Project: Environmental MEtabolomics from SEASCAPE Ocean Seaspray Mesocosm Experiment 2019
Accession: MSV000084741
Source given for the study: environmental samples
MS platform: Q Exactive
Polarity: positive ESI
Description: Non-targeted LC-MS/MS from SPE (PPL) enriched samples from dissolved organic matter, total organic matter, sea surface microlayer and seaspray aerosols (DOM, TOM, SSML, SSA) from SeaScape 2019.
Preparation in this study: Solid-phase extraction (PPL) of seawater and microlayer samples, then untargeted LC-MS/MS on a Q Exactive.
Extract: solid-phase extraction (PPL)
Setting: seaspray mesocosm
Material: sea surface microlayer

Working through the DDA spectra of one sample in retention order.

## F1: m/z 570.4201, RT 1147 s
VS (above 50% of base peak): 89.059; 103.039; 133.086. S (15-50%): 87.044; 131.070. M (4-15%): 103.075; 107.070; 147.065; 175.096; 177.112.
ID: Ion C28H60NO10+, likely [M+NH4]+ of C28H56O10; structure open. Likely class: Carboxylic acids and derivatives. Estimated probability 0.99.
Possible structures for C28H56O10 [M+NH4]+ (probability): CCCCCCCCCCCCOC(=O)COCCOCCOCCOCCOCCOCCOCCO (in silico) 0.12 | CCCCCCCCCCCCOCCOCCOCCOCCOCCOCCOCCOCC(=O)O 0.05 | something else 0.83

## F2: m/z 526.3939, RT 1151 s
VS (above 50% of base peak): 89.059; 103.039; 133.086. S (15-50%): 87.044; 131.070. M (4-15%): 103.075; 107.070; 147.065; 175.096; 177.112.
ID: Ion C26H56NO9+, likely [M+NH4]+ of C26H52O9; structure open. Likely class: Carboxylic acids and derivatives. Estimated probability 0.99.
Possible structures for C26H52O9 [M+NH4]+ (probability): CCCCCCCCCCCCOC(=O)COCCOCCOCCOCCOCCOCCO (in silico) 0.12 | something else 0.88

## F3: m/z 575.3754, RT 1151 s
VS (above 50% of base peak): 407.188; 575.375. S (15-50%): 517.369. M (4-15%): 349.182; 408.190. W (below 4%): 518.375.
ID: Fragment formulas: 517.369 C26H54NaO8+, 407.188 C16H32NaO10+, 349.182 C14H30NaO8+. Ion C28H56NaO10+, likely [M+Na]+ of C28H56O10; structure open. Likely class: Carboxylic acids and derivatives. Estimated probability 0.99.
Possible structures for C28H56O10 [M+Na]+ (probability): CCCCCCCCCCCCOCCOCCOCCOCCOCCOCCOCCOCC(=O)O 0.45 | CCCCCCCCCCCCOC(=O)COCCOCCOCCOCCOCCOCCOCCO (in silico) 0.05 | something else 0.50

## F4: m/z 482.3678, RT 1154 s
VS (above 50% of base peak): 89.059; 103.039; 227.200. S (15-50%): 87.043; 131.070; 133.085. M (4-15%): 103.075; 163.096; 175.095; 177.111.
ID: Ion C24H52NO8+, likely [M+NH4]+ of C24H48O8; structure open. Estimated probability 0.97.
Possible structures for C24H48O8 [M+NH4]+ (probability): CCCCCCCCCCCC(=O)OCCOCCOCCOCCOCCOCCO 0.12 | CCCCCCCCCCCCOC(=O)COCCOCCOCCOCCOCCO (in silico) 0.03 | something else 0.85

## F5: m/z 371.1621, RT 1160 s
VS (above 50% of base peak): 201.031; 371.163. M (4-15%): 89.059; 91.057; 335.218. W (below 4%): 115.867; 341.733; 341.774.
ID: No annotation.

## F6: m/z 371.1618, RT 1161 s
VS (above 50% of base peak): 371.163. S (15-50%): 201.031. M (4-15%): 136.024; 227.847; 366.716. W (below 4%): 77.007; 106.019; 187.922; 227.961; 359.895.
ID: No confident match or formula.

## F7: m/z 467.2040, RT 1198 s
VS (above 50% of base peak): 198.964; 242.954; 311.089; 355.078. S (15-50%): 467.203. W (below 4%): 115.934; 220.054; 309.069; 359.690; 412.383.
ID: Unassigned.

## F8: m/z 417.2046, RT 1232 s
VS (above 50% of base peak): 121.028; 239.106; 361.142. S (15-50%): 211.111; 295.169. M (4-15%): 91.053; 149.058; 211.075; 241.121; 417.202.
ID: Composition C27H29O4+; not identified further. Estimated probability 0.95.

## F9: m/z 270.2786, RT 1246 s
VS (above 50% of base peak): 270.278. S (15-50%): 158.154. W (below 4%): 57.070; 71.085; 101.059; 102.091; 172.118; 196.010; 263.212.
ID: Ion C17H36NO+, likely [M+H]+ of C17H35NO; structure open. Estimated probability 0.94.
Possible structures for C17H35NO [M+H]+ (probability): N,N-bis(2-ethylhexyl)formamide, CCCCC(CC)CN(C=O)CC(CC)CCCC 0.28 | N,N-dioctylformamide, CCCCCCCCN(C=O)CCCCCCCC 0.06 | N-octylnonanamide, CCCCCCCCNC(=O)CCCCCCCC 0.04 | something else 0.62

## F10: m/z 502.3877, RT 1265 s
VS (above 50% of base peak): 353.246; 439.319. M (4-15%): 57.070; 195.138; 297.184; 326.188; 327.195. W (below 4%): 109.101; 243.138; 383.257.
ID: No confident match or formula.

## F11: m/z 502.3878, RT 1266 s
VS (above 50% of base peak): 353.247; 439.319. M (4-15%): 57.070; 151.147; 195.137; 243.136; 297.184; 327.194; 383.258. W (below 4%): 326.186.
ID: No confident match or formula.

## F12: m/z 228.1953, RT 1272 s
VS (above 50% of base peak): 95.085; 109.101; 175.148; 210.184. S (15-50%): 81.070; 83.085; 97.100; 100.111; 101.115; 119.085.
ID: Composition C13H26NO2+; not identified further. Estimated probability 1.00.
